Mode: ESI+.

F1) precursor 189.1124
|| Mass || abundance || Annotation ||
|| 55.055 || 244 || C4H7+ (loss of C5H10O4) ||
|| 67.055 || 98 || C5H7+ (loss of C4H10O4) ||
|| 83.086 || 285 || C6H11+ (loss of C3H6O4) ||
|| 97.101 || 985 || C7H13+ (loss of C2H4O4) ||
|| 98.105 || 89 ||  ||
|| 107.086 || 211 || C8H11+ (loss of CH6O4) ||
|| 125.096 || 1000 || C8H13O+ (loss of CH2O2 + H2O) ||
|| 126.100 || 111 ||  ||
|| 171.102 || 130 || C9H15O3+ (loss of H2O) ||
|| 189.112 || 367 || C9H17O4+ (precursor) ||
Assignment: The ion is C9H17O4+. Class: Fatty Acyls. (p = 1.00). Retention time: 184 s.

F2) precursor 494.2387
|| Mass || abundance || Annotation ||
|| 107.049 || 1000 || C7H7O+ ||
|| 108.052 || 83 ||  ||
|| 133.065 || 733 || C9H9O+ ||
|| 177.091 || 109 || C11H13O2+ ||
|| 223.075 || 85 || C15H11O2+ ||
|| 237.091 || 197 || C16H13O2+ ||
|| 279.138 || 512 ||  ||
|| 280.142 || 87 ||  ||
|| 296.136 || 80 ||  ||
|| 297.148 || 448 || C19H21O3+ (loss of C6H15NO6) ||
Assignment: Ion C25H36NO9+, likely [M+NH4]+ of C25H32O9; structure open. (p = 0.98). Retention time: 187 s.
Chance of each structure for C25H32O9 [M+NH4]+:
O=C(CCc1ccc(O)cc1)CC(CCc1ccc(O)cc1)OC1OC(CO)C(O)C(O)C1O: 0.30
none of these: 0.70

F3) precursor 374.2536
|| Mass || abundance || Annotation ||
|| 99.044 || 834 || C5H7O2+ ||
|| 107.085 || 560 || C8H11+ ||
|| 125.096 || 877 || C8H13O+ ||
|| 127.076 || 679 || C7H11O2+ ||
|| 143.107 || 576 || C8H15O2+ ||
|| 153.091 || 591 || C9H13O2+ ||
|| 155.107 || 542 || C9H15O2+ ||
|| 211.133 || 549 || C12H19O3+ (loss of C7H17NO3) ||
|| 293.175 || 852 || C17H25O4+ (loss of C2H11NO2) ||
|| 311.185 || 1000 || C17H27O5+ (loss of C2H9NO) ||
Assignment: The ion is C19H36NO6+. (p = 0.91). Retention time: 197 s.

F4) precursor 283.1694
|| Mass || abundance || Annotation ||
|| 89.060 || 36 ||  ||
|| 99.044 || 39 ||  ||
|| 107.049 || 1000 || C7H7O+ (loss of C12H16O) ||
|| 108.053 || 80 ||  ||
|| 133.065 || 60 || C9H9O+ (loss of C10H14O) ||
|| 147.081 || 72 || C10H11O+ (loss of C9H12O) ||
|| 189.128 || 129 || C13H17O+ (loss of C6H6O) ||
|| 205.123 || 43 || C13H17O2+ (loss of C6H6) ||
|| 265.143 || 55 ||  ||
|| 283.169 || 52 || C19H23O2+ (precursor) ||
Assignment: The ion is C19H23O2+. (p = 1.00). Retention time: 208 s.
Chance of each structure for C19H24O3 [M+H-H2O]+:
Centrolobol, Oc1ccc(CCCCC(O)CCc2ccc(O)cc2)cc1: 0.10
none of these: 0.90

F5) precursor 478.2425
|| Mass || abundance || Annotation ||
|| 85.028 || 119 || C4H5O2+ ||
|| 107.049 || 262 || C7H7O+ ||
|| 197.060 || 108 || C13H9O2+ ||
|| 199.076 || 69 || C13H11O2+ ||
|| 211.076 || 359 || C14H11O2+ ||
|| 225.091 || 127 || C15H13O2+ ||
|| 281.154 || 1000 || C19H21O2+ (loss of C6H15NO6) ||
|| 282.157 || 240 ||  ||
|| 283.169 || 84 || C19H23O2+ (loss of C6H13NO6) ||
|| 317.683 || 57 ||  ||
Assignment: Ion C25H36NO8+, likely [M+NH4]+ of C25H32O8; structure open. (p = 0.96). Retention time: 214 s.

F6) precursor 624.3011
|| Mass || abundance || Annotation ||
|| 85.028 || 765 || C4H5O2+ ||
|| 97.028 || 115 || C5H5O2+ ||
|| 99.044 || 134 || C5H7O2+ ||
|| 103.039 || 1000 || C4H7O3+ ||
|| 107.049 || 271 || C7H7O+ ||
|| 109.028 || 81 || C6H5O2+ ||
|| 127.039 || 986 || C6H7O3+ ||
|| 128.042 || 73 ||  ||
|| 145.050 || 696 || C6H9O4+ ||
|| 163.060 || 380 || C6H11O5+ ||
Assignment: Ion C31H46NO12+, likely [M+NH4]+ of C31H42O12; structure open. Class: Saccharolipids. (p = 0.97). Retention time: 216 s.
Chance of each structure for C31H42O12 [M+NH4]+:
CC(O)(CC(=O)O)CC(=O)OCC1OC(OC(CCCCc2ccc(O)cc2)CCc2ccc(O)cc2)C(O)C(O)C1O (in silico): 0.15
none of these: 0.85

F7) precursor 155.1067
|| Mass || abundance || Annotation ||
|| 55.055 || 189 || C4H7+ (loss of C5H8O2) ||
|| 67.055 || 417 || C5H7+ (loss of C4H8O2) ||
|| 71.049 || 233 || C4H7O+ (loss of C5H8O) ||
|| 71.086 || 384 || C5H11+ (loss of C4H4O2) ||
|| 72.937 || 501 ||  ||
|| 85.028 || 272 || C4H5O2+ (loss of C5H10) ||
|| 95.086 || 1000 || C7H11+ (loss of C2H4O2) ||
|| 109.101 || 453 || C8H13+ (loss of CH2O2) ||
|| 113.964 || 999 ||  ||
|| 131.974 || 249 ||  ||
Assignment: The ion is C9H15O2+. (p = 1.00). Retention time: 219 s.
Chance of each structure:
5-pentyl-3H-furan-2-one, CCCCCC1=CCC(=O)O1 as [M+H]+: 0.08
4-oxononanoic acid, CCCCCC(=O)CCC(=O)O as [M+H-H2O]+: 0.06
none of these: 0.86

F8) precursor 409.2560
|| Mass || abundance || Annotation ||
|| 69.070 || 130 || C5H9+ ||
|| 80.948 || 110 ||  ||
|| 83.086 || 115 || C6H11+ ||
|| 89.060 || 248 ||  ||
|| 90.977 || 288 ||  ||
|| 111.117 || 108 || C8H15+ ||
|| 133.086 || 146 ||  ||
|| 195.123 || 354 || C8H19O5+ ||
|| 375.311 || 158 ||  ||
|| 409.256 || 1000 || C21H38NaO6+ (precursor) ||
Assignment: Ion C21H38NaO6+, likely [M+Na]+ of C21H38O6; structure open. Another ion of the same compound would help confirm this. (p = 0.91). Retention time: 271 s.

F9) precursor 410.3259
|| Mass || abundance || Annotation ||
|| 90.977 || 182 ||  ||
|| 95.086 || 145 || C7H11+ ||
|| 109.101 || 184 || C8H13+ ||
|| 121.101 || 126 || C9H13+ ||
|| 135.117 || 180 || C10H15+ ||
|| 161.132 || 141 || C12H17+ ||
|| 215.180 || 125 || C16H23+ (loss of C8H21NO4) ||
|| 339.268 || 141 || C24H35O+ (loss of H9NO3) ||
|| 357.279 || 1000 || C24H37O2+ (loss of 2 H2O + NH3) ||
|| 358.282 || 225 ||  ||
Assignment: Tentative composition C24H44NO4+. Class: Steroids and steroid derivatives. (p = 0.87). Retention time: 297 s.
Chance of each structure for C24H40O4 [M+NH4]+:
Hyodeoxycholic acid, CC(CCC(=O)O)C1CCC2C3CC(O)C4CC(O)CCC4(C)C3CCC12C: 0.10
Deoxycholic acid, CC(CCC(=O)O)C1CCC2C3CCC4CC(O)CCC4(C)C3CC(O)C12C: 0.04
ChenoDeoxyCholic acid, CC(CCC(=O)O)C1CCC2C3C(O)CC4CC(O)CCC4(C)C3CCC12C: 0.03
none of these: 0.83

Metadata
Organism: Homo sapiens
Mass spectrometer: Q Exactive
This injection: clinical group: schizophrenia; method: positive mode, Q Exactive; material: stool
Data set: Schizophrenia and aging study
Keywords: Metabolomics, Stool, LC/MS
MassIVE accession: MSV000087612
